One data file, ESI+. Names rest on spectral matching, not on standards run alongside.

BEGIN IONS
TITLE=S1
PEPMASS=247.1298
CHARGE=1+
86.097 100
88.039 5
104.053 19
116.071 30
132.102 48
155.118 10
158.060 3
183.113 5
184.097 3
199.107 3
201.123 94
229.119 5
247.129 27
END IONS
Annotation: C10H19N2O5+; most likely C10H18N2O5 as [M+H]+. No structure assigned. Estimated probability 0.95. RT 48 s.
Annotated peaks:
- 86.097 = C5H12N+
- 88.039 = C3H6NO2+
- 116.071 = C5H10NO2+
- 132.102 = C6H14NO2+
- 155.118 = C8H15N2O+
- 183.113 = C9H15N2O2+
- 201.123 = C9H17N2O3+
- 229.119 = C10H17N2O4+
- 247.129 = precursor
Possible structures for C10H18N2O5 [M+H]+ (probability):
- beta-Aspartylleucine, CC(C)CC(NC(=O)CC(N)C(=O)O)C(=O)O 43%
- Asp-Ile, CCC(C)C(NC(=O)C(N)CC(=O)O)C(=O)O 3%
- something else 54%

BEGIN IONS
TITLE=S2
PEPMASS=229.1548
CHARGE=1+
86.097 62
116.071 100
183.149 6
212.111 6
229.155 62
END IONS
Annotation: The ion is C11H21N2O3+. Class: Carboxylic acids and derivatives. Estimated probability 1.00. RT 49 s.
Annotated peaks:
- 86.097 = C5H12N+
- 116.071 = C5H10NO2+
- 183.149 = C10H19N2O+
- 229.155 = precursor

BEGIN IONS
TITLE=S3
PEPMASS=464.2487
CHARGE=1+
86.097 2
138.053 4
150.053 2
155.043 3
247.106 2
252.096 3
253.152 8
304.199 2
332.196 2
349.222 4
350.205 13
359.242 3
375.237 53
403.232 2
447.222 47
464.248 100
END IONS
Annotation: C20H35N5NaO6+; most likely C20H35N5O6 as [M+Na]+. No structure assigned. Estimated probability 0.98. RT 49 s.
Annotated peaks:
- 86.097 = C5H12N+
- 138.053 = C5H9NNaO2+
- 155.043 = C4H8N2NaO3+
- 252.096 = C9H15N3NaO4+
- 253.152 = C11H22N2NaO3+
- 349.222 = C16H30N4NaO3+
- 350.205 = C16H29N3NaO4+
- 375.237 = C18H32N4NaO3+
- 447.222 = C20H32N4NaO6+
- 464.248 = precursor
Possible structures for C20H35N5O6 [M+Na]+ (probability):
- CC(C)CC(N)C(=O)NC(C(=O)N1CCCC1C(=O)NC(CC(N)=O)C(=O)O)C(C)C (in silico) 13%
- CCC(C)C(N)C(=O)NC(C(=O)N1CCCC1C(=O)NC(CC(N)=O)C(=O)O)C(C)C (in silico) 3%
- something else 84%

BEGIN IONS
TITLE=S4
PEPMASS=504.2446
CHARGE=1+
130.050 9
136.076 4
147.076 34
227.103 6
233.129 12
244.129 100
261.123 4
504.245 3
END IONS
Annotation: The ion is C24H34N5O7+. Class: Polypeptides. Estimated probability 1.00. RT 49 s.
Annotated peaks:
- 130.050 = C5H8NO3+
- 136.076 = C8H10NO+
- 147.076 = C5H11N2O3+
- 227.103 = C10H15N2O4+
- 233.129 = C13H17N2O2+
- 244.129 = C10H18N3O4+
- 504.245 = precursor

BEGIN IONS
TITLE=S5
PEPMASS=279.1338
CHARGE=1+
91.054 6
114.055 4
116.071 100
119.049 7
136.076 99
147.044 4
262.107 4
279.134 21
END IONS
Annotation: [M+H]+, C14H18N2O4, NC(Cc1ccc(O)cc1)C(=O)N1CCCC1C(=O)O, tyrosyl-proline [level 2] No standard was run, so an isomer is possible. Class: Organic acids and derivatives > Carboxylic acids and derivatives. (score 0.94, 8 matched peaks). RT 49 s.
Annotated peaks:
- 91.054 = C7H7+ benzyl/tropylium
- 114.055 = C5H8NO2+
- 116.071 = C5H10NO2+
- 119.049 = C8H7O+
- 136.076 = C8H10NO+ tyrosine immonium
- 147.044 = C9H7O2+
- 262.107 = C14H16NO4+
- 279.134 = precursor

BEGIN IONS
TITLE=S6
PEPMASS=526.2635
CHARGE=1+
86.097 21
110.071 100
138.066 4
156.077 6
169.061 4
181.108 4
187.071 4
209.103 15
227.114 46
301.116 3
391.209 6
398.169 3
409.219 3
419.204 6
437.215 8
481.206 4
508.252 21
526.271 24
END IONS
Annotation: C22H36N7O8+; most likely C22H35N7O8 as [M+H]+. No structure assigned. Class: Polypeptides. Estimated probability 0.99. RT 50 s.
Annotated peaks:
- 86.097 = C5H12N+
- 110.071 = C5H8N3+
- 156.077 = C6H10N3O2+
- 187.071 = C7H11N2O4+
- 209.103 = C9H13N4O2+
- 227.114 = C9H15N4O3+
- 419.204 = C19H27N6O5+
- 437.215 = C19H29N6O6+
- 481.206 = C20H29N6O8+
- 508.252 = C22H34N7O7+
Possible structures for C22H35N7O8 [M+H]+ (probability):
- CCC(C)C(NC(=O)CNC(=O)C(N)CCC(=O)O)C(=O)NC(Cc1cnc[nH]1)C(=O)NC(C)C(=O)O (in silico) 14%
- CC(C)CC(NC(=O)CNC(=O)C(N)CCC(=O)O)C(=O)NC(Cc1cnc[nH]1)C(=O)NC(C)C(=O)O 8%
- something else 78%

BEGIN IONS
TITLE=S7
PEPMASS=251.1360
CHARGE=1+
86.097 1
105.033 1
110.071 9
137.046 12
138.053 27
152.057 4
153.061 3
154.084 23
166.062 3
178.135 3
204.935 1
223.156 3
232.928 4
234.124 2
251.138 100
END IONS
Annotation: C11H20N2NaO3+; most likely C11H20N2O3 as [M+Na]+. No structure assigned. This ion alone may not settle the call. Estimated probability 0.91. RT 54 s.
Annotated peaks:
- 86.097 = C5H12N+
- 105.033 = C7H5O+
- 138.053 = C5H9NNaO2+
- 154.084 = C6H13NNaO2+
- 251.138 = precursor

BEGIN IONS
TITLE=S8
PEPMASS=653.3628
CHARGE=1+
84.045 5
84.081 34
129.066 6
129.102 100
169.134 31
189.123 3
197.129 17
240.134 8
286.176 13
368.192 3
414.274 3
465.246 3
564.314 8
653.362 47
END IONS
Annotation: C29H49N8O9+; most likely C29H48N8O9 as [M+H]+. No structure assigned. Estimated probability 0.99. RT 54 s.
Annotated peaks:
- 84.045 = C4H6NO+
- 84.081 = C5H10N+
- 129.066 = C5H9N2O2+
- 129.102 = C6H13N2O+
- 169.134 = C9H17N2O+
- 197.129 = C10H17N2O2+
- 240.134 = C11H18N3O3+
- 286.176 = C13H24N3O4+
- 564.314 = C26H42N7O7+
- 653.362 = precursor
Possible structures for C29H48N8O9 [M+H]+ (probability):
- CC(NC(=O)C(NC(=O)C1CCCN1C(=O)C(CCCCN)NC(=O)C(CCC(N)=O)NC(=O)C1CCC(=O)N1)C(C)C)C(=O)O (in silico) 10%
- something else 90%

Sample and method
The study covers: Pseudomonas, Bacillus
Acquired on: Q Exactive
Time: 96 h
Medium: LB agar
Study: Pseud Bac timecourse 2
